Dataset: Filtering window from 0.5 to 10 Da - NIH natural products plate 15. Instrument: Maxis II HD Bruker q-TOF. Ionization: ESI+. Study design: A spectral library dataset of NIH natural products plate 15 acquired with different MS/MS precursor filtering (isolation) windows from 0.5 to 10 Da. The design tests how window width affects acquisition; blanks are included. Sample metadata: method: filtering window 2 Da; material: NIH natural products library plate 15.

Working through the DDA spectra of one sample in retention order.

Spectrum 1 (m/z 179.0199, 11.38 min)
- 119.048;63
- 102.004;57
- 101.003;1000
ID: Composition C4H12NaO2S2+; not identified further. (p = 0.93).
Fragment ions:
101.003: C2H6NaOS+ (C2H6OS lost)

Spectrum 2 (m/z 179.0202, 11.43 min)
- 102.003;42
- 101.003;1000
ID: Best formula C6H5ClF2N2 as [M+H]+; not identified further.

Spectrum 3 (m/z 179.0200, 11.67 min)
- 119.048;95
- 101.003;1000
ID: Composition C4H12NaO2S2+; not identified further. (p = 0.93).
Fragment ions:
101.003: C2H6NaOS+ (C2H6OS lost)

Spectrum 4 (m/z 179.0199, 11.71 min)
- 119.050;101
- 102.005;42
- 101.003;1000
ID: Composition C4H12NaO2S2+; not identified further. (p = 0.93).
Fragment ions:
101.003: C2H6NaOS+ (C2H6OS lost)

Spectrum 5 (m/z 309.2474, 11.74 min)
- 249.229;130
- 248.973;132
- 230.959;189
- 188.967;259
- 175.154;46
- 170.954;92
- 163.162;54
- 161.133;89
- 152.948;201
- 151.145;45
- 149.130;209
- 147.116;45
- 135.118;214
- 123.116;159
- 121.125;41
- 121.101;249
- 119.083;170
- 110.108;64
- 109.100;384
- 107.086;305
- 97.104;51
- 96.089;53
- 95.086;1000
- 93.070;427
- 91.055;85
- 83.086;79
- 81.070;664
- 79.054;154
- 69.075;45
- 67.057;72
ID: Composition C19H33O3+; not identified further. (p = 1.00).
Fragment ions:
79.054: C6H7+
81.070: C6H9+
83.086: C6H11+
91.055: C7H7+
93.070: C7H9+
95.086: C7H11+
107.086: C8H11+
121.101: C9H13+
123.116: C9H15+
135.118: C10H15+
147.116: C11H15+
161.133: C12H17+

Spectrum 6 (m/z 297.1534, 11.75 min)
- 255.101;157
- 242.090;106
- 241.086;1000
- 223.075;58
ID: C19H21O3+; most likely C19H20O3 as [M+H]+. No structure assigned. Likely class: Coumarins and derivatives. (p = 0.95).
Fragment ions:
223.075: C15H11O2+ (C4H10O lost)
241.086: C15H13O3+ (C4H8 lost)
255.101: C16H15O3+ (C3H6 lost)
Candidates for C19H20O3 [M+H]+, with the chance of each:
Dimethyl allyl xanthyletin, C=CC(C)(C)c1cc2cc3c(cc2oc1=O)OC(C)(C)C=C3: 9%
exo-Dehydrochalepin, C=CC(C)(C)c1cc2cc3c(cc2oc1=O)OC(C(=C)C)C3: 4%
not listed: 87%

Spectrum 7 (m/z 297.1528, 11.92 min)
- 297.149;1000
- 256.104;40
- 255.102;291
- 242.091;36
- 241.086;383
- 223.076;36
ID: C19H21O3+; most likely C19H20O3 as [M+H]+. No structure assigned. Likely class: Coumarins and derivatives. (p = 0.95).
Fragment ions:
223.076: C15H11O2+ (C4H10O lost)
241.086: C15H13O3+ (C4H8 lost)
255.102: C16H15O3+ (C3H6 lost)
297.149: C19H21O3+ (precursor)
Candidates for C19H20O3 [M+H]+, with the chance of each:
Dimethyl allyl xanthyletin, C=CC(C)(C)c1cc2cc3c(cc2oc1=O)OC(C)(C)C=C3: 9%
exo-Dehydrochalepin, C=CC(C)(C)c1cc2cc3c(cc2oc1=O)OC(C(=C)C)C3: 4%
not listed: 87%

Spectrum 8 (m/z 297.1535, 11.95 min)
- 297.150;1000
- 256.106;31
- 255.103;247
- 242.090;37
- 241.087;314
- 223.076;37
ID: C19H21O3+; most likely C19H20O3 as [M+H]+. No structure assigned. Likely class: Coumarins and derivatives. (p = 0.95).
Fragment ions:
223.076: C15H11O2+ (C4H10O lost)
241.087: C15H13O3+ (C4H8 lost)
255.103: C16H15O3+ (C3H6 lost)
297.150: C19H21O3+ (precursor)
Candidates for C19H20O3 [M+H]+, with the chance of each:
Dimethyl allyl xanthyletin, C=CC(C)(C)c1cc2cc3c(cc2oc1=O)OC(C)(C)C=C3: 9%
exo-Dehydrochalepin, C=CC(C)(C)c1cc2cc3c(cc2oc1=O)OC(C(=C)C)C3: 4%
not listed: 87%

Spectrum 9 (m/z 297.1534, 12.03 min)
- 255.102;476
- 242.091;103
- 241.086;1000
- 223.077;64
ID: C19H21O3+; most likely C19H20O3 as [M+H]+. No structure assigned. Likely class: Coumarins and derivatives. (p = 0.95).
Fragment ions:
223.077: C15H11O2+ (C4H10O lost)
241.086: C15H13O3+ (C4H8 lost)
255.102: C16H15O3+ (C3H6 lost)
Candidates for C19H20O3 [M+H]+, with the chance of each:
Dimethyl allyl xanthyletin, C=CC(C)(C)c1cc2cc3c(cc2oc1=O)OC(C)(C)C=C3: 9%
exo-Dehydrochalepin, C=CC(C)(C)c1cc2cc3c(cc2oc1=O)OC(C(=C)C)C3: 4%
not listed: 87%

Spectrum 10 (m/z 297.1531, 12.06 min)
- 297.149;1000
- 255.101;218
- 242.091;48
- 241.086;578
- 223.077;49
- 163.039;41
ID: C19H21O3+; most likely C19H20O3 as [M+H]+. No structure assigned. Likely class: Coumarins and derivatives. (p = 0.93).
Fragment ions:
163.039: C9H7O3+
223.077: C15H11O2+ (C4H10O lost)
241.086: C15H13O3+ (C4H8 lost)
255.101: C16H15O3+ (C3H6 lost)
297.149: C19H21O3+ (precursor)
Candidates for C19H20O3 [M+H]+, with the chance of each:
Dimethyl allyl xanthyletin, C=CC(C)(C)c1cc2cc3c(cc2oc1=O)OC(C)(C)C=C3: 9%
exo-Dehydrochalepin, C=CC(C)(C)c1cc2cc3c(cc2oc1=O)OC(C(=C)C)C3: 4%
not listed: 87%

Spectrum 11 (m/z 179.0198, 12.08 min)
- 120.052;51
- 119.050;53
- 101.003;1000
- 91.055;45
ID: Composition C4H12NaO2S2+; not identified further. (p = 0.93).
Fragment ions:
101.003: C2H6NaOS+ (C2H6OS lost)

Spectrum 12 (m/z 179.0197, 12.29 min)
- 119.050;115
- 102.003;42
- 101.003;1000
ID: Composition C4H12NaO2S2+; not identified further. (p = 0.93).
Fragment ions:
101.003: C2H6NaOS+ (C2H6OS lost)

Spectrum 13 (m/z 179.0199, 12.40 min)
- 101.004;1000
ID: Composition C4H12NaO2S2+; not identified further. (p = 0.93).
Fragment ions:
101.004: C2H6NaOS+ (C2H6OS lost)

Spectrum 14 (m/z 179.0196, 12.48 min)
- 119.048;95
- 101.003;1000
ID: Composition C4H12NaO2S2+; not identified further. (p = 0.93).
Fragment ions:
101.003: C2H6NaOS+ (C2H6OS lost)

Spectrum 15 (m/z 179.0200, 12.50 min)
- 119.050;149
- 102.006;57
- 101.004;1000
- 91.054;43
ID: Composition C4H12NaO2S2+; not identified further. (p = 0.93).
Fragment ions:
101.004: C2H6NaOS+ (C2H6OS lost)

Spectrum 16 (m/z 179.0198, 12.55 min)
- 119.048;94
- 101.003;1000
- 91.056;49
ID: Composition C4H12NaO2S2+; not identified further. (p = 0.93).
Fragment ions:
101.003: C2H6NaOS+ (C2H6OS lost)

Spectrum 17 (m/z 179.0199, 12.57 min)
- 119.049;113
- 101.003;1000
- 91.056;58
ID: Composition C4H12NaO2S2+; not identified further. (p = 0.93).
Fragment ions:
101.003: C2H6NaOS+ (C2H6OS lost)

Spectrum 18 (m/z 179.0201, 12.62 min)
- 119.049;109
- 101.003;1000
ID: Composition C4H12NaO2S2+; not identified further. (p = 0.93).
Fragment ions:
101.003: C2H6NaOS+ (C2H6OS lost)
